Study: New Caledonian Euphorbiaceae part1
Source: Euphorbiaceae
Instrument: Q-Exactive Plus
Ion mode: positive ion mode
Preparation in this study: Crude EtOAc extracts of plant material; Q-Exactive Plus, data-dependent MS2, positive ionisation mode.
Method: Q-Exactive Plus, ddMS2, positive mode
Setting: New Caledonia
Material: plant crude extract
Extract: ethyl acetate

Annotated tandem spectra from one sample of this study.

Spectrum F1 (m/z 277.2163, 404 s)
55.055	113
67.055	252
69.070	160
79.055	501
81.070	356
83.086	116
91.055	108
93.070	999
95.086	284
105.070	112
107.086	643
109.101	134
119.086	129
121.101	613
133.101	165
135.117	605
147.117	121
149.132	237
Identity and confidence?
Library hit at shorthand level: FA 18:3;O | C18H30O3 | [M+H-H2O]+.
Peak assignments: 149.132 C11H17+; 119.086 C9H11+; 109.101 C8H13+; 107.086 C8H11+; 105.070 C8H9+; 95.086 C7H11+; 93.070 C7H9+; 91.055 C7H7+; 83.086 C6H11+; 81.070 C6H9+; 79.055 C6H7+; 69.070 C5H9+; 67.055 C5H7+; 55.055 C4H7+

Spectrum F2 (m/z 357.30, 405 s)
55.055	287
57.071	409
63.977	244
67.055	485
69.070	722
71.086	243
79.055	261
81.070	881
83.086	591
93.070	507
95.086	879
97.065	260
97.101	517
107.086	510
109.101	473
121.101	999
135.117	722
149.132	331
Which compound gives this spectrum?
[M+H]+ of MG 18:1, C21H40O4; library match, given at the level the spectrum supports.
Peak assignments: 149.132 C11H17+; 109.101 C8H13+; 107.086 C8H11+; 97.101 C7H13+; 97.065 C6H9O+; 95.086 C7H11+; 93.070 C7H9+; 83.086 C6H11+; 81.070 C6H9+; 79.055 C6H7+; 71.086 C5H11+; 69.070 C5H9+; 67.055 C5H7+; 57.071 C4H9+; 55.055 C4H7+

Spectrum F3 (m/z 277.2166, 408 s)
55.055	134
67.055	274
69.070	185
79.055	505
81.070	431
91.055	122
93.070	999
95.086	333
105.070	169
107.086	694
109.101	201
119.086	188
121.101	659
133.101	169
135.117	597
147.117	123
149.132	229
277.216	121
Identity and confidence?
[M+H-H2O]+ of FA 18:3;O, C18H30O3; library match, given at the level the spectrum supports.
Peak assignments: 277.216 C18H29O2+ (precursor); 149.132 C11H17+; 119.086 C9H11+; 109.101 C8H13+; 107.086 C8H11+; 105.070 C8H9+; 95.086 C7H11+; 93.070 C7H9+; 91.055 C7H7+; 81.070 C6H9+; 79.055 C6H7+; 69.070 C5H9+; 67.055 C5H7+; 55.055 C4H7+

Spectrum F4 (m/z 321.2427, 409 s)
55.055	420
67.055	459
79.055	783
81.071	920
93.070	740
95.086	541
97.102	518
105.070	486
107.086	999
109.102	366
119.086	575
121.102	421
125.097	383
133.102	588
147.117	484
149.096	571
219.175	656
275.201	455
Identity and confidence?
Formula C20H32O3, ion [M+H]+. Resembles 5-(1,2,4a,5-tetramethyl-7-oxo-3,4,8,8a-tetrahydro-2H-naphthalen-1-yl)-3-methylpentanoic acid (CC1=CC(=O)CC2C1(C)CCC(C)C2(C)CCC(C)CC(=O)O) but not peak for peak; possibly an isomer.
Peak assignments: 149.096 C10H13O+; 119.086 C9H11+; 109.102 C8H13+; 107.086 C8H11+; 105.070 C8H9+; 97.102 C7H13+; 95.086 C7H11+; 93.070 C7H9+; 81.071 C6H9+; 79.055 C6H7+; 67.055 C5H7+; 55.055 C4H7+

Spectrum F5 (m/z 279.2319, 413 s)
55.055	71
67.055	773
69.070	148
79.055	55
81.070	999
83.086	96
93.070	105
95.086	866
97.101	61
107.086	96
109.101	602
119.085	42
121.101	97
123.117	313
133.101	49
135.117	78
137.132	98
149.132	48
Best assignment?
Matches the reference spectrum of FA 18:2;O: C18H32O3, ion [M+H-H2O]+.
Peak assignments: 149.132 C11H17+; 137.132 C10H17+; 119.085 C9H11+; 109.101 C8H13+; 107.086 C8H11+; 97.101 C7H13+; 95.086 C7H11+; 93.070 C7H9+; 83.086 C6H11+; 81.070 C6H9+; 79.055 C6H7+; 69.070 C5H9+; 67.055 C5H7+; 55.055 C4H7+

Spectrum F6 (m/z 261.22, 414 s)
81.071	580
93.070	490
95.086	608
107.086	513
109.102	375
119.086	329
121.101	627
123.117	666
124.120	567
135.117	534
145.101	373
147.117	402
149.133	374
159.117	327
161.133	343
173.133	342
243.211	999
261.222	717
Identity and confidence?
[M+H-H2O]+ of FA 18:3, C18H30O2; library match, given at the level the spectrum supports.
Peak assignments: 261.222 C18H29O+ (precursor); 243.211 C18H27+; 173.133 C13H17+; 161.133 C12H17+; 149.133 C11H17+; 119.086 C9H11+; 109.102 C8H13+; 107.086 C8H11+; 95.086 C7H11+; 93.070 C7H9+; 81.071 C6H9+

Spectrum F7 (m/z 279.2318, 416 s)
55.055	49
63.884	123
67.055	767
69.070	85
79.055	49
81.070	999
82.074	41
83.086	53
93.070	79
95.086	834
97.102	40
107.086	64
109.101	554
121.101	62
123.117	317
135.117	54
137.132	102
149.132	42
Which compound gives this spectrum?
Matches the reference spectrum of FA 18:3: C18H30O2, ion [M+H]+.
Peak assignments: 149.132 C11H17+; 137.132 C10H17+; 109.101 C8H13+; 107.086 C8H11+; 97.102 C7H13+; 95.086 C7H11+; 93.070 C7H9+; 83.086 C6H11+; 81.070 C6H9+; 79.055 C6H7+; 69.070 C5H9+; 67.055 C5H7+; 55.055 C4H7+

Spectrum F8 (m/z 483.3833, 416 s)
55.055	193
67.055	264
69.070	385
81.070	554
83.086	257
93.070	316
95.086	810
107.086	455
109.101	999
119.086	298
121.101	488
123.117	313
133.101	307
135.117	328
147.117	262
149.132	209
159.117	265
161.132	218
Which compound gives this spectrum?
Level 3: C32H50O3 | [M+H]+ | C=C(C)C1CCC2(COC(C)=O)CCC3(C)C(CCC4C5(C)CCC(=O)C(C)(C)C5CCC43C)C12 or isomer.
Peak assignments: 161.132 C12H17+; 149.132 C11H17+; 119.086 C9H11+; 109.101 C8H13+; 107.086 C8H11+; 95.086 C7H11+; 93.070 C7H9+; 83.086 C6H11+; 81.070 C6H9+; 69.070 C5H9+; 67.055 C5H7+; 55.055 C4H7+

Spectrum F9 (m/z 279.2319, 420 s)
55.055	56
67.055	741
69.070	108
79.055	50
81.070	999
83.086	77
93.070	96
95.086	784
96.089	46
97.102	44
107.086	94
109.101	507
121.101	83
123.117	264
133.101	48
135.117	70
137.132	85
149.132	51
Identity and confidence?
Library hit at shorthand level: FA 18:2;O | C18H32O3 | [M+H-H2O]+.
Peak assignments: 149.132 C11H17+; 137.132 C10H17+; 109.101 C8H13+; 107.086 C8H11+; 97.102 C7H13+; 95.086 C7H11+; 93.070 C7H9+; 83.086 C6H11+; 81.070 C6H9+; 79.055 C6H7+; 69.070 C5H9+; 67.055 C5H7+; 55.055 C4H7+

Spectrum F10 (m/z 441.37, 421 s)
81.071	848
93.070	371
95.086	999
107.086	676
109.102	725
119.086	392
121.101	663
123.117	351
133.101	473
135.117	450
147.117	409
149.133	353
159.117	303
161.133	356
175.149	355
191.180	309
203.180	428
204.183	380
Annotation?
C30H48O2, [M+H]+: 22-Hydoxy-2-hopen-1-one or an isomer (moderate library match). CC(C)(O)C1CCC2(C)C1CCC1(C)C2CCC2C3(C)C(=O)C=CC(C)(C)C3CCC21C.
Peak assignments: 203.180 C15H23+; 191.180 C14H23+; 175.149 C13H19+; 161.133 C12H17+; 149.133 C11H17+; 119.086 C9H11+; 109.102 C8H13+; 107.086 C8H11+; 95.086 C7H11+; 93.070 C7H9+; 81.071 C6H9+

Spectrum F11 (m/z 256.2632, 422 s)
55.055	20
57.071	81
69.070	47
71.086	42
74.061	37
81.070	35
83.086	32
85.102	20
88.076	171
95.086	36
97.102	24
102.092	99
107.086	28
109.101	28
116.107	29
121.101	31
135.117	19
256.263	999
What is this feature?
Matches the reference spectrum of Palmitamide. Formula C16H33NO, ion [M+H]+, structure CCCCCCCCCCCCCCCC(N)=O. Shorthand FA 16:0 amide. The spectrum does not place double bonds or branches.
Peak assignments: 256.263 C16H34NO+ (precursor); 116.107 C6H14NO+; 109.101 C8H13+; 107.086 C8H11+; 102.092 C5H12NO+; 97.102 C7H13+; 95.086 C7H11+; 88.076 C4H10NO+; 85.102 C6H13+; 83.086 C6H11+; 81.070 C6H9+; 74.061 C3H8NO+; 71.086 C5H11+; 69.070 C5H9+; 57.071 C4H9+; 55.055 C4H7+

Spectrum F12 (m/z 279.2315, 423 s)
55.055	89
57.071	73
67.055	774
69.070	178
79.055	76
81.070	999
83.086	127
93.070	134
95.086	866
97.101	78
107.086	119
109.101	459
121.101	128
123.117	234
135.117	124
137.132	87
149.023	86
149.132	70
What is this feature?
C18H32O3, seen as [M+H-H2O]+: FA 18:2;O.
Peak assignments: 149.132 C11H17+; 137.132 C10H17+; 109.101 C8H13+; 107.086 C8H11+; 97.101 C7H13+; 95.086 C7H11+; 93.070 C7H9+; 83.086 C6H11+; 81.070 C6H9+; 79.055 C6H7+; 69.070 C5H9+; 67.055 C5H7+; 57.071 C4H9+; 55.055 C4H7+

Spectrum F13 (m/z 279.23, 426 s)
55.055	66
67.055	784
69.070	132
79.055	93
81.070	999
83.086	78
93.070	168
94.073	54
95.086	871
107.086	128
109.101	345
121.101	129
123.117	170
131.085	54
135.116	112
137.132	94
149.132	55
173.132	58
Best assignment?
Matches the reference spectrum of FA 18:2;O: C18H32O3, ion [M+H-H2O]+. Only the carbons, unsaturation and extra oxygens of the chain are known.
Peak assignments: 149.132 C11H17+; 137.132 C10H17+; 109.101 C8H13+; 107.086 C8H11+; 95.086 C7H11+; 93.070 C7H9+; 83.086 C6H11+; 81.070 C6H9+; 79.055 C6H7+; 69.070 C5H9+; 67.055 C5H7+; 55.055 C4H7+

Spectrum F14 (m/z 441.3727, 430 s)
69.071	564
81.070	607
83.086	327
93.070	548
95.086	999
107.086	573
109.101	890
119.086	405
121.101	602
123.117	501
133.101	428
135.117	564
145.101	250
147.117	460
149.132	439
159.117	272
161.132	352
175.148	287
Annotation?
Putatively Protopanaxatriol (C30H52O4, [M+H-2H2O]+): C(CC=C(C)C)C(C)(O)C1CCC2(C)C1C(O)CC1C3(C)CCC(O)C(C)(C)C3C(O)CC12C.
Peak assignments: 175.148 C13H19+; 161.132 C12H17+; 149.132 C11H17+; 119.086 C9H11+; 109.101 C8H13+; 107.086 C8H11+; 95.086 C7H11+; 93.070 C7H9+; 83.086 C6H11+ (*CCC=C(C)C); 81.070 C6H9+; 69.071 C5H9+ (*CC=C(C)C)

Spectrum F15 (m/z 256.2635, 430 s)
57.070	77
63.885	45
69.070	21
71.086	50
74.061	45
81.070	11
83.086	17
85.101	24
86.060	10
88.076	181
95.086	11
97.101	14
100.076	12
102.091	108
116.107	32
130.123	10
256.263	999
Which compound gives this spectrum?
Neutral formula C16H33NO ([M+H]+); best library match Palmitamide, SMILES CCCCCCCCCCCCCCCC(N)=O. In shorthand, FA 16:0 amide. Chain, branch and double-bond positions are not determined.
Peak assignments: 256.263 C16H34NO+ (precursor); 130.123 C7H16NO+; 116.107 C6H14NO+; 102.091 C5H12NO+; 100.076 C5H10NO+; 97.101 C7H13+; 95.086 C7H11+; 88.076 C4H10NO+; 86.060 C4H8NO+; 85.101 C6H13+; 83.086 C6H11+; 81.070 C6H9+; 74.061 C3H8NO+; 71.086 C5H11+; 69.070 C5H9+; 57.070 C4H9+

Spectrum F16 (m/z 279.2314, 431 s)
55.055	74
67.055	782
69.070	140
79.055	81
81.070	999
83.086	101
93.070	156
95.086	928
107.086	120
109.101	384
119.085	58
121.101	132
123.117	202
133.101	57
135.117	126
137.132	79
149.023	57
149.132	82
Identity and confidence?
C18H32O3, seen as [M+H-H2O]+: FA 18:2;O.
Peak assignments: 149.132 C11H17+; 137.132 C10H17+; 119.085 C9H11+; 109.101 C8H13+; 107.086 C8H11+; 95.086 C7H11+; 93.070 C7H9+; 83.086 C6H11+; 81.070 C6H9+; 79.055 C6H7+; 69.070 C5H9+; 67.055 C5H7+; 55.055 C4H7+

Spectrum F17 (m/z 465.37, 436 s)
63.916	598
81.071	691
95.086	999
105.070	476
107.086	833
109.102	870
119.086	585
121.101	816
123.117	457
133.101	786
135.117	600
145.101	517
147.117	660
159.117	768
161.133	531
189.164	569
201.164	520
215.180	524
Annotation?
Not annotated.

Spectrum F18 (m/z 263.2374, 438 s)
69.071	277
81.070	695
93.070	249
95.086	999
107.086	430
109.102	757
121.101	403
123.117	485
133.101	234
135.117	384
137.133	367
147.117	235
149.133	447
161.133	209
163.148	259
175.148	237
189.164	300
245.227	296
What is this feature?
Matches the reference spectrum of FA 18:2: C18H32O2, ion [M+H-H2O]+.
Peak assignments: 245.227 C18H29+; 189.164 C14H21+; 175.148 C13H19+; 163.148 C12H19+; 161.133 C12H17+; 149.133 C11H17+; 137.133 C10H17+; 109.102 C8H13+; 107.086 C8H11+; 95.086 C7H11+; 93.070 C7H9+; 81.070 C6H9+

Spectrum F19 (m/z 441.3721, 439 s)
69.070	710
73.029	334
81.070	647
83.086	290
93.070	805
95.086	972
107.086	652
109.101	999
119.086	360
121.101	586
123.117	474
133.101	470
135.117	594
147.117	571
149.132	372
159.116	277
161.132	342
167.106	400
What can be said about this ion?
[M+H-2H2O]+, C30H52O4, C12CC(O)C3C(C(C)(O)CCC=C(C)C)CCC3(C)C1(C)CC(O)C1C(C)(C)C(O)CCC12C, Protopanaxatriol [level 2].
Peak assignments: 161.132 C12H17+; 149.132 C11H17+; 119.086 C9H11+; 109.101 C8H13+; 107.086 C8H11+; 95.086 C7H11+; 93.070 C7H9+; 83.086 C6H11+ (*CCC=C(C)C); 81.070 C6H9+; 69.070 C5H9+ (*CC=C(C)C)

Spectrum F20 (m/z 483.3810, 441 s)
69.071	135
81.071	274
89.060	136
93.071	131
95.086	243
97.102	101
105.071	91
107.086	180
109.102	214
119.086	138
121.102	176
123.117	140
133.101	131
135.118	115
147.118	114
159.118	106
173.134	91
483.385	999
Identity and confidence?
Level 3: C32H50O3 | [M+H]+ | C12(C)CCC(=O)C(C)(C)C1CCC1(C)C2CCC2C3C(C(=C)C)CCC3(COC(C)=O)CCC21C or isomer.
Peak assignments: 483.385 C32H51O3+ (precursor); 119.086 C9H11+; 109.102 C8H13+; 107.086 C8H11+; 105.071 C8H9+; 95.086 C7H11+; 93.071 C7H9+; 81.071 C6H9+; 69.071 C5H9+
